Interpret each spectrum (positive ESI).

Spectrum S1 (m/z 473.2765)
strong (>30%): 70.0651 [C4H8N+] 89.0596 120.0807 [C8H10N+] 217.1338 [C13H17N2O+]
medium (5-30%): 73.0284 [C3H5O2+] 87.0440 [C4H7O2+] 98.0600 [C5H8NO+] 126.0549 [C6H8NO2+] 133.0859 167.1180 [C9H15N2O+] 195.1129 [C10H15N2O2+] 245.1288 [C14H17N2O2+] 263.1394 [C14H19N2O3+] 279.1707 [C15H23N2O3+] 360.1920 [C19H26N3O4+] 376.2235 [C20H30N3O4+ loss of C5H7NO] 473.2751 [C25H37N4O5+ (precursor)]
weak (<5%): 342.1813 [C19H24N3O3+]
Interpretation: C25H37N4O5+; most likely C25H36N4O5 as [M+H]+. No structure assigned. Class: Polypeptides. Estimated probability 0.98. Retention time: 338 s.
Possible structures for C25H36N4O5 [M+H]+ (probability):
16% CC(C)CC(NC(=O)C(Cc1ccccc1)NC(=O)C1CCCN1C(=O)C1CCCN1)C(=O)O (in silico)
7% CCC(C)C(NC(=O)C(Cc1ccccc1)NC(=O)C1CCCN1C(=O)C1CCCN1)C(=O)O (in silico)
77% other

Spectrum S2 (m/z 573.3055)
strong (>30%): 229.1549 [C11H21N2O3+]
medium (5-30%): 87.0439 [C4H7O2+] 89.0596 103.0389 [C4H7O3+] 117.0544 [C5H9O3+] 127.0865 [C6H11N2O+] 155.0814 [C7H11N2O2+] 198.0873 [C8H12N3O3+] 217.1338 [C13H17N2O+] 274.1553 [C15H20N3O2+] 317.1610 [C16H21N4O3+] 345.1557 [C17H21N4O4+]
weak (<5%): 120.0807 133.0858 136.0757 170.0924 [C7H12N3O2+] 183.1493 [C10H19N2O+] 230.1138 [C9H16N3O4+]
Interpretation: C28H41N6O7+; most likely C28H40N6O7 as [M+H]+. No structure assigned. Estimated probability 0.99. Retention time: 342 s.

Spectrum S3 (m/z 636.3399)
strong (>30%): 89.0597 133.0860 233.1288 [C13H17N2O2+] 261.1236 [C14H17N2O3+] 376.1869 [C19H26N3O5+]
medium (5-30%): 86.0965 [C5H12N+] 87.0441 [C4H7O2+] 116.0707 [C5H10NO2+] 120.0808 [C8H10N+] 136.0758 [C8H10NO+] 177.1123 233.1651 [C14H21N2O+] 261.1590 [C15H21N2O2+] 279.1345 [C14H19N2O4+]
weak (<5%): 101.0598 [C5H9O2+] 351.2064 379.2017 [C23H27N2O3+] 521.2734
Interpretation: C34H46N5O7+; most likely C34H45N5O7 as [M+H]+. No structure assigned. Estimated probability 1.00. Retention time: 341 s.

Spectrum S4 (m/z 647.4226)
strong (>30%): 89.0595 [C4H9O2+] 133.0859
medium (5-30%): 87.0439 [C4H7O2+] 101.0596 [C5H9O2+] 103.0752 [C5H11O2+] 147.1017 [C7H15O3+] 177.1124 [C8H17O4+]
weak (<5%): 131.0703 175.0968 191.1282
Interpretation: Best ion formula, uncertain: C30H63O14+. Estimated probability 0.80. Retention time: 345 s.

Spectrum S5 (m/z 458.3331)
strong (>30%): 89.0597 [C4H9O2+] 103.0754 [C5H11O2+] 147.1017 [C7H15O3+]
medium (5-30%): 87.0441 [C4H7O2+] 101.0598 [C5H9O2+] 117.0911 [C6H13O2+] 133.0860 161.1174 [C8H17O3+] 205.1438 [C10H21O4+]
weak (<5%): 73.0284 87.0805 103.0390 115.0754 [C6H11O2+] 191.1280 [C9H19O4+] 219.1596 223.1544 263.1856 441.3063
Interpretation: C21H48NO9+; most likely C21H44O9 as [M+NH4]+. No structure assigned. Estimated probability 0.92. Retention time: 346 s.

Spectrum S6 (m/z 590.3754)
strong (>30%): 103.0390 [C4H7O3+]
medium (5-30%): 87.0441 [C4H7O2+] 89.0597 [C4H9O2+] 117.0548 [C5H9O3+] 133.0861 147.0654 [C6H11O4+]
weak (<5%): 101.0598 [C5H9O2+] 103.0753 [C5H11O2+] 147.1018 177.1127
Interpretation: C26H56NO13+; most likely C26H52O13 as [M+NH4]+. No structure assigned. Estimated probability 0.99. Retention time: 347 s.
Possible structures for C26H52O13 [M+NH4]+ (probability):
7% COC(=O)COCCOCCOCCOCCOCCOCCOCCOCCOCCOCCOC(C)C
5% CC(C)(C)OC(=O)COCCOCCOCCOCCOCCOCCOCCOCCOCCOCCO
88% other

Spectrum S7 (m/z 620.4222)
strong (>30%): 89.0596 [C4H9O2+] 133.0859
medium (5-30%): 87.0439 [C4H7O2+] 101.0596 [C5H9O2+] 103.0752 [C5H11O2+] 147.1017 [C7H15O3+] 177.1124 [C8H17O4+] 191.1282 [C9H19O4+]
weak (<5%): 129.0910 131.0703 [C6H11O3+] 175.0968 205.1439 235.1546
Interpretation: C28H62NO13+; most likely C28H58O13 as [M+NH4]+. No structure assigned. Estimated probability 0.97. Retention time: 339 s.

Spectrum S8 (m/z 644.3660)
strong (>30%): 98.0599 [C5H8NO+] 144.1018 [C7H14NO2+] 473.2755 [C25H37N4O5+]
medium (5-30%): 120.0807 [C8H10N+] 126.0548 [C6H8NO2+] 217.1338 [C13H17N2O+] 241.1548 [C12H21N2O3+] 245.1287 [C14H17N2O2+] 269.1499 [C13H21N2O4+] 279.1708 [C15H23N2O3+] 342.1813 [C19H24N3O3+] 360.1919 [C19H26N3O4+] 376.2236 [C20H30N3O4+] 644.3644 [C33H50N5O8+ (precursor)]
weak (<5%): 84.0806 [C5H10N+] 167.1179 195.1128 [C10H15N2O2+] 263.1393
Interpretation: C33H50N5O8+; most likely C33H49N5O8 as [M+H]+. No structure assigned. Estimated probability 0.99. Retention time: 346 s.

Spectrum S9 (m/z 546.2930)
strong (>30%): 86.0964 [C5H12N+] 89.0597 103.0390 [C4H7O3+] 256.0986 274.1201 [C16H18O4+•] 284.1046 [C17H16O4+•] 302.1153 [C17H18O5+•]
medium (5-30%): 87.0441 [C4H7O2+] 101.0597 [C5H9O2+] 130.0654 [C9H8N+] 132.0809 [C9H10N+] 133.0861 143.0453 [C5H7N2O3+] 147.0653 [C6H11O4+] 187.0872 [C11H11N2O+] 217.1345 [C13H17N2O+] 245.1297 245.1870 [C12H25N2O3+]
Interpretation: C27H40N5O7+; most likely C27H39N5O7 as [M+H]+. No structure assigned. Estimated probability 0.91. Retention time: 347 s.

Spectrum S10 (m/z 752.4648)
strong (>30%): 103.0390 [C4H7O3+]
medium (5-30%): 87.0441 [C4H7O2+] 89.0597 [C4H9O2+] 131.0705 [C6H11O3+] 133.0861 147.0655 [C6H11O4+] 177.1126 [C8H17O4+] 235.1188
weak (<5%): 101.0598 103.0753 117.0548 [C5H9O3+] 163.0969 175.0971 191.0920 207.1234 279.1451 752.4701 [C33H70NO17+ (precursor)]
Interpretation: C33H70NO17+; most likely C33H66O17 as [M+NH4]+. No structure assigned. Estimated probability 0.99. Retention time: 346 s.

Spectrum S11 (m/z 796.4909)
strong (>30%): 103.0388 [C4H7O3+]
medium (5-30%): 87.0439 [C4H7O2+] 89.0596 [C4H9O2+] 117.0545 [C5H9O3+] 133.0859 147.0651 [C6H11O4+] 177.1123 [C8H17O4+] 183.1495 235.1181 [C10H19O6+] 256.0972 [C15H14NO3+] 337.2242 338.2270 365.2192 366.2218 [C27H28N+] 610.3436
weak (<5%): 131.0703 [C6H11O3+] 155.0815 257.1005
Interpretation: C35H74NO18+; most likely C35H70O18 as [M+NH4]+. No structure assigned. Estimated probability 0.90. Retention time: 347 s.

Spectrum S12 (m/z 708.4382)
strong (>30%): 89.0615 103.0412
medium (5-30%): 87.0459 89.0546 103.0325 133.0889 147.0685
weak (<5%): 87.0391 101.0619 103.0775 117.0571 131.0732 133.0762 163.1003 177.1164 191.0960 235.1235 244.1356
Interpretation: Composition C31H66NO16+; not identified further. Estimated probability 0.95. Retention time: 339 s.

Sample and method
Species: Escherichia coli
Mass spectrometer: Orbitrap ID-X
Extract: XAD resin
Method: Orbitrap ID-X LC-MS/MS
Medium: M20
Dataset: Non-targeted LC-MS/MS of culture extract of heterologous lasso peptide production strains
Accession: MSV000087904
